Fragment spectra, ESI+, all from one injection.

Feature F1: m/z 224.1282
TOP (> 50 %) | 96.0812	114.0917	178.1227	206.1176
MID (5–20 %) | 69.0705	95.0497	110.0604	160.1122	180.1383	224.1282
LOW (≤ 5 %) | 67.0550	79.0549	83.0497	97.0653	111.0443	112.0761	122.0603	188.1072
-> Ion formula C12H18NO3+; adduct and structure open. tR 4.2 min.
Peak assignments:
  m/z 69.0705 C5H9+ loss of C7H9NO3
  m/z 95.0497 C6H7O+ loss of C6H11NO2
  m/z 96.0812 C6H10N+ loss of C6H8O3
  m/z 110.0604 C6H8NO+ loss of C6H10O2
  m/z 111.0443 C6H7O2+ loss of C6H11NO
  m/z 112.0761 C6H10NO+ loss of C6H8O2
  m/z 114.0917 C6H12NO+ loss of C6H6O2
  m/z 160.1122 C11H14N+ loss of CH2O2 + H2O
  m/z 178.1227 C11H16NO+ loss of CH2O2
  m/z 180.1383 C11H18NO+ loss of CO2
  m/z 206.1176 C12H16NO2+ loss of H2O
  m/z 224.1282 precursor

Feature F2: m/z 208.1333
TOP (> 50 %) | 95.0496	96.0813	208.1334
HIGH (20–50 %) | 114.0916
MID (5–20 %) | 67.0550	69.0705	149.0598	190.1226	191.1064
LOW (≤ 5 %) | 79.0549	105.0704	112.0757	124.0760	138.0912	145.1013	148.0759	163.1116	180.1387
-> Ion formula C12H18NO2+; adduct and structure open. tR 4.2 min.
Peak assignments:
  m/z 67.0550 C5H7+ loss of C7H11NO2
  m/z 69.0705 C5H9+ loss of C7H9NO2
  m/z 79.0549 C6H7+ loss of C6H11NO2
  m/z 95.0496 C6H7O+ loss of C6H11NO
  m/z 96.0813 C6H10N+ loss of C6H8O2
  m/z 112.0757 C6H10NO+ loss of C6H8O
  m/z 114.0916 C6H12NO+ loss of C6H6O
  m/z 149.0598 C9H9O2+ loss of C3H9N
  m/z 163.1116 C11H15O+ loss of CH3NO
  m/z 180.1387 C11H18NO+ loss of CO
  m/z 190.1226 C12H16NO+ loss of H2O
  m/z 191.1064 C12H15O2+ loss of NH3
  m/z 208.1334 precursor

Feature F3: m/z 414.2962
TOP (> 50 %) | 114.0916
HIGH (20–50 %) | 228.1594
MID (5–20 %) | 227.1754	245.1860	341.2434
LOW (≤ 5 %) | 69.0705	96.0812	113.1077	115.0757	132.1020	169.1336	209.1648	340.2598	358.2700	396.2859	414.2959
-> C21H40N3O5+; most likely C21H39N3O5 as [M+H]+. No structure assigned. Class: Fatty Acyls. tR 4.2 min.
Chance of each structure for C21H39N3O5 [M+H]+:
  CCC(=O)NCCCCCC(=O)NCCCCCC(=O)NCCCCCC(=O)O (in silico): 19%
  not listed: 81%
Peak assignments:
  m/z 114.0916 C6H12NO+
  m/z 227.1754 C12H23N2O2+ loss of C9H17NO3
  m/z 228.1594 C12H22NO3+ loss of C9H18N2O2
  m/z 245.1860 C12H25N2O3+ loss of C9H15NO2
  m/z 414.2959 precursor

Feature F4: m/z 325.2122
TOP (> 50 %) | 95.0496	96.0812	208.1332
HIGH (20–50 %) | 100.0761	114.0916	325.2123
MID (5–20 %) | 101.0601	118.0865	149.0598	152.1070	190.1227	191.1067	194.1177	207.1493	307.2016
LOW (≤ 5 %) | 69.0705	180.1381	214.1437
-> Ion formula C17H29N2O4+; adduct and structure open. tR 4.3 min.
Peak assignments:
  m/z 69.0705 C5H9+
  m/z 95.0496 C6H7O+
  m/z 96.0812 C6H10N+
  m/z 100.0761 C5H10NO+
  m/z 101.0601 C5H9O2+
  m/z 114.0916 C6H12NO+
  m/z 118.0865 C5H12NO2+
  m/z 149.0598 C9H9O2+ loss of C8H20N2O2
  m/z 152.1070 C9H14NO+ loss of C8H15NO3
  m/z 190.1227 C12H16NO+ loss of C5H13NO3
  m/z 191.1067 C12H15O2+ loss of C5H14N2O2
  m/z 194.1177 C11H16NO2+ loss of C6H13NO2
  m/z 207.1493 C12H19N2O+ loss of C5H10O3
  m/z 208.1332 C12H18NO2+ loss of C5H11NO2
  m/z 214.1437 C11H20NO3+ loss of C6H9NO
  m/z 325.2123 precursor

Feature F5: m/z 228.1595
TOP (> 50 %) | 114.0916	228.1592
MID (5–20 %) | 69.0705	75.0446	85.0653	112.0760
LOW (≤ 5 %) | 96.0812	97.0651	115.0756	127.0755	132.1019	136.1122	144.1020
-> Ion formula C12H22NO3+; adduct and structure open. Possibly formed in the source. tR 4.3 min.
Peak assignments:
  m/z 69.0705 C5H9+ loss of C7H13NO3
  m/z 75.0446 C3H7O2+ loss of C9H15NO
  m/z 85.0653 C5H9O+ loss of C7H13NO2
  m/z 96.0812 C6H10N+ loss of C6H12O3
  m/z 112.0760 C6H10NO+ loss of C6H12O2
  m/z 114.0916 C6H12NO+ loss of C6H10O2
  m/z 127.0755 C7H11O2+ loss of C5H11NO
  m/z 132.1019 C6H14NO2+ loss of C6H8O
  m/z 144.1020 C7H14NO2+ loss of C5H8O
  m/z 228.1592 precursor

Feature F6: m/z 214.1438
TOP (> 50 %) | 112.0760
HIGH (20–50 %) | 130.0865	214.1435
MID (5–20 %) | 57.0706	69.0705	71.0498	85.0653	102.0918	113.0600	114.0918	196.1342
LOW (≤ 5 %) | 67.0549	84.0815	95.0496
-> Ion formula C11H20NO3+; adduct and structure open. tR 4.3 min.
Peak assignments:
  m/z 57.0706 C4H9+ loss of C7H11NO3
  m/z 69.0705 C5H9+ loss of C6H11NO3
  m/z 71.0498 C4H7O+ loss of C7H13NO2
  m/z 85.0653 C5H9O+ loss of C6H11NO2
  m/z 95.0496 C6H7O+ loss of C5H13NO2
  m/z 102.0918 C5H12NO+ loss of C6H8O2
  m/z 112.0760 C6H10NO+ loss of C5H10O2
  m/z 113.0600 C6H9O2+ loss of C5H11NO
  m/z 114.0918 C6H12NO+ loss of C5H8O2
  m/z 130.0865 C6H12NO2+ loss of C5H8O
  m/z 196.1342 C11H18NO2+ loss of H2O
  m/z 214.1435 precursor

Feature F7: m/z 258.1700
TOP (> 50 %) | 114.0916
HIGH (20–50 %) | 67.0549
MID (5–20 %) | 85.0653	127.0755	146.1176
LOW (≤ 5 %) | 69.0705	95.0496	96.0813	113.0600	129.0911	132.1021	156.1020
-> C13H24NO4+; most likely C13H23NO4 as [M+H]+. No structure assigned. Class: Fatty Acyls. tR 4.3 min.
Peak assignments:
  m/z 67.0549 C5H7+ loss of C8H17NO4
  m/z 85.0653 C5H9O+ loss of C8H15NO3
  m/z 95.0496 C6H7O+ loss of C7H17NO3
  m/z 114.0916 C6H12NO+ loss of C7H12O3
  m/z 127.0755 C7H11O2+ loss of C6H13NO2
  m/z 146.1176 C7H16NO2+ loss of C6H8O2

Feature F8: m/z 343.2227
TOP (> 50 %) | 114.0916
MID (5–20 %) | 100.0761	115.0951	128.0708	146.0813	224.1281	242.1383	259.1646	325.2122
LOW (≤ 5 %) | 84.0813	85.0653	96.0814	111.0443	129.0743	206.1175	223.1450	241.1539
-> C17H31N2O5+; most likely C17H30N2O5 as [M+H]+. No structure assigned. tR 4.3 min.
Peak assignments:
  m/z 100.0761 C5H10NO+
  m/z 114.0916 C6H12NO+
  m/z 128.0708 C6H10NO2+
  m/z 146.0813 C6H12NO3+ loss of C11H19NO2
  m/z 224.1281 C12H18NO3+ loss of C5H13NO2

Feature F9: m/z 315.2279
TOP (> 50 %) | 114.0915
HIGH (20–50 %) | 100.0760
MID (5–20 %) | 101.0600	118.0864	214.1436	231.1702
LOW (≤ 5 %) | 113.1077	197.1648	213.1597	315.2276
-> C16H31N2O4+; most likely C16H30N2O4 as [M+H]+. No structure assigned. Class: Fatty Acyls. tR 4.4 min.
Peak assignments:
  m/z 100.0760 C5H10NO+
  m/z 101.0600 C5H9O2+
  m/z 114.0915 C6H12NO+
  m/z 118.0864 C5H12NO2+ loss of C11H19NO2
  m/z 214.1436 C11H20NO3+ loss of C5H11NO
  m/z 231.1702 C11H23N2O3+ loss of C5H8O
  m/z 315.2276 precursor

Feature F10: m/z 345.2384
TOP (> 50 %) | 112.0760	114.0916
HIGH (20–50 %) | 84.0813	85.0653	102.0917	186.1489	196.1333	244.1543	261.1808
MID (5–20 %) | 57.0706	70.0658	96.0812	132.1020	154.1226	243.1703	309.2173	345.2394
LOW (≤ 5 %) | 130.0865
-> C17H33N2O5+; most likely C17H32N2O5 as [M+H]+. No structure assigned. tR 4.4 min.
Peak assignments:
  m/z 57.0706 C4H9+
  m/z 70.0658 C4H8N+
  m/z 84.0813 C5H10N+
  m/z 85.0653 C5H9O+
  m/z 96.0812 C6H10N+
  m/z 102.0917 C5H12NO+
  m/z 112.0760 C6H10NO+
  m/z 114.0916 C6H12NO+
  m/z 130.0865 C6H12NO2+
  m/z 132.1020 C6H14NO2+
  m/z 154.1226 C9H16NO+ loss of C8H17NO4
  m/z 186.1489 C10H20NO2+ loss of C7H13NO3
  m/z 196.1333 C11H18NO2+ loss of C6H15NO3
  m/z 243.1703 C12H23N2O3+ loss of C5H10O2
  m/z 244.1543 C12H22NO4+ loss of C5H11NO
  m/z 345.2394 precursor

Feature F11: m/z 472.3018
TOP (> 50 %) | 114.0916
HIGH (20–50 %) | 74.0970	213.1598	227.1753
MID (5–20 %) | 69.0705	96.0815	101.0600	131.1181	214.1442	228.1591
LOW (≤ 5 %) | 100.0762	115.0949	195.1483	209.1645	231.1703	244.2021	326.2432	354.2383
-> C23H42N3O7+; most likely C23H41N3O7 as [M+H]+. No structure assigned. tR 4.5 min.
Peak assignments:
  m/z 69.0705 C5H9+
  m/z 74.0970 C4H12N+
  m/z 96.0815 C6H10N+
  m/z 101.0600 C5H9O2+
  m/z 114.0916 C6H12NO+
  m/z 131.1181 C6H15N2O+
  m/z 213.1598 C11H21N2O2+
  m/z 214.1442 C11H20NO3+
  m/z 227.1753 C12H23N2O2+

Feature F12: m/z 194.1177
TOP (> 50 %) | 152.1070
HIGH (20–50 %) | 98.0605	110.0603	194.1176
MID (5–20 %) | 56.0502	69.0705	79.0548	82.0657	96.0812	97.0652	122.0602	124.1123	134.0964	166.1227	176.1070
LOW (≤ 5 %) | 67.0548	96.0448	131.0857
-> Ion formula C11H16NO2+; adduct and structure open. tR 4.5 min.
Peak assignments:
  m/z 56.0502 C3H6N+ loss of C8H10O2
  m/z 69.0705 C5H9+ loss of C6H7NO2
  m/z 79.0548 C6H7+ loss of C5H9NO2
  m/z 82.0657 C5H8N+ loss of C6H8O2
  m/z 96.0812 C6H10N+ loss of C5H6O2
  m/z 97.0652 C6H9O+ loss of C5H7NO
  m/z 98.0605 C5H8NO+ loss of C6H8O
  m/z 110.0603 C6H8NO+ loss of C5H8O
  m/z 122.0602 C7H8NO+ loss of C4H8O
  m/z 124.1123 C8H14N+ loss of C3H2O2
  m/z 131.0857 C10H11+ loss of CH5NO2
  m/z 134.0964 C9H12N+ loss of C2H4O2
  m/z 152.1070 C9H14NO+ loss of C2H2O
  m/z 166.1227 C10H16NO+ loss of CO
  m/z 176.1070 C11H14NO+ loss of H2O
  m/z 194.1176 precursor

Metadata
Source given for the study: environmental samples
Acquired on: Q Exactive HF
Preparation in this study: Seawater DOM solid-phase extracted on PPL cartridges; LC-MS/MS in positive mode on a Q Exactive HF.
Sample: setting: incubation experiment E1; extract: PPL solid-phase extraction; method: LC-MS/MS positive mode, Q Exactive HF; material: seawater dissolved organic matter
Title: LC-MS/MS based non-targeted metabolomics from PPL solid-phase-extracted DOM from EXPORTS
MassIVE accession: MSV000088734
